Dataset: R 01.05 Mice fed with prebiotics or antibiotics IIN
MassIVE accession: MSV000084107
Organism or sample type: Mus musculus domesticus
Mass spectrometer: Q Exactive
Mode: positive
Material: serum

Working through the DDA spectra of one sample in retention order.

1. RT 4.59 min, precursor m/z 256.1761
89.0605:100[C4H9O2+ from *CCOCCO] 133.0863:42[C6H13O3+ from *CCOCCOCCO] 177.1128:6[C8H17O4+ from *CCOCCOCCOCCO] 239.1494:63[C10H23O6+ (loss of NH3)]
Result: C10H22O6, seen as [M+NH4]+; assigned to pentaethylene glycol, OCCOCCOCCOCCOCCO. Likely class: Organooxygen compounds. Confidence 0.91.
Structure candidates for C10H22O6 [M+NH4]+, most likely first: pentaethylene glycol, OCCOCCOCCOCCOCCO 0.91; something else 0.09

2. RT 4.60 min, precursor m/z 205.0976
118.0656:23[C8H8N+ (loss of C3H5NO2)] 132.0811:7[C9H10N+ (loss of C2H3NO2)] 144.0811:15[C10H10N+ (loss of CH3NO2)] 146.0603:76[C9H8NO+ (loss of C2H5NO)] 159.0920:9[C10H11N2+ (loss of CH2O2)] 170.0603:6[C11H8NO+ (loss of H2O + NH3)] 188.0710:100[C11H10NO2+ (loss of NH3)]
Result: Putatively Tryptophan (C11H12N2O2, [M+H]+): NC(Cc1c[nH]c2ccccc12)C(=O)O The isomer O=C(O)CNCc1c[nH]c2ccccc12 fits about as well. Class: Organoheterocyclic compounds > Indoles and derivatives.

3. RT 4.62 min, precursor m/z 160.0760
115.0548:5[C9H7+ (loss of CH3NO)] 117.0577:7 118.0657:100[C8H8N+ (loss of C2H2O)] 130.0652:7[C9H8N+ (loss of CH2O)] 131.0698:4 131.0731:4 132.0811:47[C9H10N+ (loss of CO)] 133.0846:30 143.0689:5 160.0761:67[C10H10NO+ precursor]
Result: Likely formula C10H9NO ([M+H]+, ion C10H10NO+). Likely class: Indoles and derivatives. Confidence 0.95.
Structure candidates for C10H9NO [M+H]+, most likely first: Indole-3-acetaldehyde, O=CCc1c[nH]c2ccccc12 0.29; something else 0.71

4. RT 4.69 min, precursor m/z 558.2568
56.0504:21[C3H6N+] 68.0284:11 74.0610:29[C3H8NO+] 83.0610:17[C4H7N2+] 84.0451:61[C4H6NO+] 84.0813:18[C5H10N+] 101.0716:39[C4H9N2O+] 103.0551:5[C8H7+] 119.0818:9[C4H11N2O2+] 120.0812:100[C8H10N+] 129.1030:9[C6H13N2O+] 136.0762:22[C8H10NO+] 165.0546:8 176.1070:17[C9H12N4+•] 182.0818:13[C9H12NO3+] 231.1127:6 247.1078:11[C11H13N5O2+•] 292.1298:11[C14H18N3O4+] 293.1133:7 310.1400:11[C14H20N3O5+] 377.1831:5[C18H25N4O5+ (loss of C9H11NO3)] 558.2569:74[C27H36N5O8+ precursor]
Result: Likely formula C27H35N5O8 ([M+H]+, ion C27H36N5O8+). Confidence 1.00.
Structure candidates for C27H35N5O8 [M+H]+, most likely first: CC(O)C(NC(=O)C(N)Cc1ccccc1)C(=O)NC(CCC(N)=O)C(=O)NC(Cc1ccc(O)cc1)C(=O)O (in silico) 0.12; something else 0.88

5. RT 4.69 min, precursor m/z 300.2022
86.0972:4 89.0605:100[C4H9O2+ from *CCOCCO] 113.0716:13 133.0863:34[C6H13O3+ from *CCOCCOCCO] 141.0662:10 177.1125:8 254.1505:7 283.1754:83[C12H27O7+ (loss of NH3)]
Result: C12H26O7, seen as [M+NH4]+; assigned to Hexaethylene glycol, OCCOCCOCCOCCOCCOCCO. Likely class: Organooxygen compounds. Confidence 0.91.
Structure candidates for C12H26O7 [M+NH4]+, most likely first: Hexaethylene glycol, OCCOCCOCCOCCOCCOCCO 0.91; something else 0.09

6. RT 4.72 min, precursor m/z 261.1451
67.8920:5 67.8952:4 84.0452:48[C4H6NO+ (loss of C7H15NO4)] 86.0972:100[C5H12N+ (loss of C6H9NO5)] 130.0504:9[C5H8NO3+ (loss of C6H13NO2)] 132.1022:47[C6H14NO2+ (loss of C5H7NO3)] 198.1133:9[C10H16NO3+ (loss of CH5NO2)] 244.1189:6[C11H18NO5+ (loss of NH3)] 261.1455:22[C11H21N2O5+ precursor]
Result: [M+H]+ of gamma-Glutamylleucine (C11H20N2O5); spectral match. CC(C)CC(NC(=O)CCC(N)C(=O)O)C(=O)O A positional isomer or stereoisomer could give the same spectrum.

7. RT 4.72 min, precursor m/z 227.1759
55.0552:22[C4H7+ (loss of C8H16N2O2)] 83.0863:8[C6H11+ (loss of C6H12N2O2)] 100.1128:100[C6H14N+ (loss of C6H9NO2)] 209.1654:16[C12H21N2O+ (loss of H2O)] 227.1759:35[C12H23N2O2+ precursor]
Result: Composition C12H23N2O2+; not identified further. Confidence 1.00.

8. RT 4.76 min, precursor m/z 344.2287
89.0605:100[C4H9O2+ from *CCOCCO] 116.0711:6 133.0863:33[C6H13O3+ from *CCOCCOCCO] 177.1123:6[C8H17O4+ from *CCOCCOCCOCCO] 327.2019:89[C14H31O8+ (loss of NH3)] 344.2296:8[C14H34NO8+ precursor]
Result: C14H30O8, seen as [M+NH4]+; assigned to heptaethylene glycol, OCCOCCOCCOCCOCCOCCOCCO. Likely class: Organooxygen compounds. Confidence 0.94.
Structure candidates for C14H30O8 [M+NH4]+, most likely first: heptaethylene glycol, OCCOCCOCCOCCOCCOCCOCCO 0.94; something else 0.06

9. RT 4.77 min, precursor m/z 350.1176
70.0660:10[C4H8N+] 79.0551:11[C6H7+ from *c1ccccc1] 91.0549:4[C7H7+ benzyl/tropylium] 106.0658:100[C7H8N+ from *C(N)c1ccccc1] 114.0014:13[C4H4NOS+] 114.0377:8[C5H8NS+] 118.0658:10[C8H8N+] 160.0430:18[C6H10NO2S+ (loss of C10H10N2O2)] 174.0555:13[C10H8NO2+ (loss of C6H12N2O2S)] 192.0482:12[C10H10NOS+ (loss of C6H10N2O3)] 350.1173:16[C16H20N3O4S+ precursor]
Result: Ampicillin, C16H19N3O4S, [M+H]+, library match (level 2). SMILES CC1(C)SC2C(N=C(O)C(N)c3ccccc3)C(=O)N2C1C(=O)O

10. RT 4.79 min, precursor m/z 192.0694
56.0504:100[C3H6N+ (loss of C4H8O3S)] 61.0116:64[C2H5S+ (loss of C5H9NO3)] 68.0504:5[C4H6N+ (loss of C3H8O3S)] 69.0707:12 74.0244:4[C2H4NO2+ (loss of C5H10OS)] 74.0609:4[C3H8NO+ (loss of C4H6O2S)] 98.0607:67[C5H8NO+ (loss of C2H6O2S)] 102.0557:8[C4H8NO2+ (loss of C3H6OS)] 104.0535:99[C4H10NS+ (loss of C3H4O3)] 114.0015:12 133.0320:30[C5H9O2S+ (loss of C2H5NO)] 144.0658:74[C6H10NO3+ (loss of CH4S)] 146.0635:21[C6H12NOS+ (loss of CH2O2)] 150.0587:49[C5H12NO2S+ (loss of C2H2O)] 175.0791:8
Result: Neutral formula C7H13NO3S ([M+H]+); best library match N-acetyl-dl-methionine, SMILES CC(O)=NC(CCSC)C(=O)O. Could also be CCCC(=O)NC(CS)C(=O)O. Belongs to Organic acids and derivatives / Carboxylic acids and derivatives.

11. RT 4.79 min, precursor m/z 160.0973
57.0708:100[C4H9+ (loss of C3H5NO3)] 76.0402:59[C2H6NO2+ (loss of C5H8O)] 85.0656:35[C5H9O+ (loss of C2H5NO2)]
Result: Likely formula C7H13NO3 ([M+H]+, ion C7H14NO3+). Likely class: Carboxylic acids and derivatives. Confidence 0.98.
Structure candidates for C7H13NO3 [M+H]+, most likely first: Gly-C5:0, CCCCC(=O)NCC(=O)O 0.20; Isovalerylglycine, CC(C)CC(=O)NCC(=O)O 0.08; something else 0.72

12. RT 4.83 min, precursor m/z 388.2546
89.0605:100[C4H9O2+ from *CCOCCO] 133.0862:24[C6H13O3+ from *CCOCCOCCO] 177.1126:5[C8H17O4+ from *CCOCCOCCOCCO] 371.2278:82 388.2547:26[C16H38NO9+ precursor]
Result: C16H34O9, seen as [M+NH4]+; assigned to Octaethylene glycol, OCCOCCOCCOCCOCCOCCOCCOCCO. Likely class: Organooxygen compounds. Confidence 0.91.
Structure candidates for C16H34O9 [M+NH4]+, most likely first: Octaethylene glycol, OCCOCCOCCOCCOCCOCCOCCOCCO 0.91; something else 0.09

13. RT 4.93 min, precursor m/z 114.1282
53.0395:4[C4H5+ (loss of C3H11N)] 53.8937:4 55.0552:100[C4H7+ (loss of C3H9N)] 58.0661:5[C3H8N+ (loss of C4H8)] 59.0500:5 68.0503:19 68.8888:7 69.0708:25[C5H9+ (loss of C2H7N)] 72.9380:16 79.0549:9 86.0610:5 86.0721:6 87.0444:6 96.0816:6 97.1020:11[C7H13+ (loss of NH3)] 114.1282:56[C7H16N+ precursor]
Result: Composition C7H16N+; not identified further. Confidence 0.95.

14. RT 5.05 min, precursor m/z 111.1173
55.0552:32[C4H7+ (loss of C4H8)] 69.0707:100[C5H9+ (loss of C3H6)]
Result: Composition C8H15+; not identified further. Confidence 1.00.

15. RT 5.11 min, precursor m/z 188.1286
55.0552:38[C4H7+ (loss of C5H11NO3)] 57.0707:8[C4H9+ (loss of C5H9NO3)] 67.0550:13[C5H7+ (loss of C4H11NO3)] 69.0344:6[C4H5O+ (loss of C5H13NO2)] 79.0551:14[C6H7+ (loss of C3H11NO3)] 81.0707:7[C6H9+ (loss of C3H9NO3)] 83.0863:25[C6H11+ (loss of C3H7NO3)] 86.0608:5[C4H8NO+ (loss of C5H10O2)] 93.0705:6[C7H9+ (loss of C2H9NO3)] 97.1019:38[C7H13+ (loss of C2H5NO3)] 100.1127:4[C6H14N+ (loss of C3H4O3)] 107.0861:32[C8H11+ (loss of CH7NO3)] 118.0657:5[C8H8N+ (loss of CH10O3)] 124.1124:12[C8H14N+ (loss of CH2O2 + H2O)] 125.0966:36[C8H13O+ (loss of CH5NO2)] 135.0808:20[C9H11O+ (loss of 2 H2O + NH3)] 142.1230:18[C8H16NO+ (loss of CH2O2)] 146.0604:15 152.1073:7[C9H14NO+ (loss of 2 H2O)] 153.0912:17[C9H13O2+ (loss of H2O + NH3)] 170.1179:100[C9H16NO2+ (loss of H2O)]
Result: Likely formula C9H17NO3 ([M+H]+, ion C9H18NO3+). Confidence 0.93.
Structure candidates for C9H17NO3 [M+H]+, most likely first: 9-amino-9-oxononanoic acid, NC(=O)CCCCCCCC(=O)O 0.41; something else 0.59

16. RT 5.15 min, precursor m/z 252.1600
149.0839:12[C9H11NO+•] 206.1543:70[C13H20NO+ (loss of CH2O2)] 234.1493:40[C14H20NO2+ (loss of H2O)] 252.1597:100[C14H22NO3+ precursor]
Result: Likely formula C14H21NO3 ([M+H]+, ion C14H22NO3+). Confidence 0.93.
Structure candidates for C14H21NO3 [M+H]+, most likely first: CC(C)CC(NCCc1ccc(O)cc1)C(=O)O 0.10; 8-(5-hydroxy-6-methyl-2-pyridinyl)octanoic acid, Cc1nc(CCCCCCCC(=O)O)ccc1O 0.06; 2-[(2-hydroxy-2-phenylethyl)amino]-4-methylpentanoic acid, CC(C)CC(NCC(O)c1ccccc1)C(=O)O 0.05; something else 0.79

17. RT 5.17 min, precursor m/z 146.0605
69.0823:5 89.9845:5 118.0657:19[C8H8N+ (loss of CO)] 118.0866:10 128.0500:10[C9H6N+ (loss of H2O)] 146.0603:100[C9H8NO+ precursor]
Result: Composition C9H8NO+; not identified further. Confidence 1.00.

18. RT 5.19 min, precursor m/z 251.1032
60.0453:26[C2H6NO+ (loss of C10H9NO3)] 70.0296:19[C3H4NO+ (loss of C9H11NO3)] 88.0401:63[C3H6NO2+ (loss of C9H9NO2)] 94.0658:62[C6H8N+ from *c1ccccc1N] 99.0085:7[C4H3O3+ (loss of C8H12N2O)] 120.0449:17[C7H6NO+ from *C(=O)c1ccccc1N] 130.0502:16[C5H8NO3+ from *CC(NC(C)=O)C(=O)O] 132.0447:5[C8H6NO+ (loss of C4H9NO3)] 136.0761:6[C8H10NO+ from *CC(=O)c1ccccc1N] 146.0604:100[C9H8NO+ (loss of C3H7NO3)] 150.0553:11[C8H8NO2+ (loss of C4H7NO2)] 158.0451:30[C6H8NO4+ from *C(=O)CC(NC(C)=O)C(=O)O] 163.0865:5 174.0554:52[C10H8NO2+ (loss of C2H7NO2)] 192.0656:21 209.0932:4[C10H13N2O3+ (loss of C2H2O)] 233.0943:7[C12H13N2O3+ (loss of H2O)] 251.1030:4[C12H15N2O4+ precursor]
Result: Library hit: c1cccc(C(=O)CC(NC(C)=O)C(=O)O)c1N; C12H14N2O4; [M+H]+.

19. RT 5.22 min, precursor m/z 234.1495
158.0968:16[C11H12N+ (loss of C3H8O2)] 159.1048:19[C11H13N+•] 188.1437:77[C13H18N+ (loss of CH2O2)] 216.1388:92[C14H18NO+ (loss of H2O)] 234.1493:100[C14H20NO2+ precursor]
Result: Composition C14H20NO2+; not identified further. Confidence 1.00.

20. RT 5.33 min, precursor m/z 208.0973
120.0813:100[C8H10N+ phenylalanine immonium] 162.0917:11[C10H12NO+ (loss of CH2O2)] 166.0865:22[C9H12NO2+ (loss of C2H2O)]
Result: [M+H]+ of N-acetylphenylalanine (C11H13NO3); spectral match. CC(=O)NC(Cc1ccccc1)C(=O)O
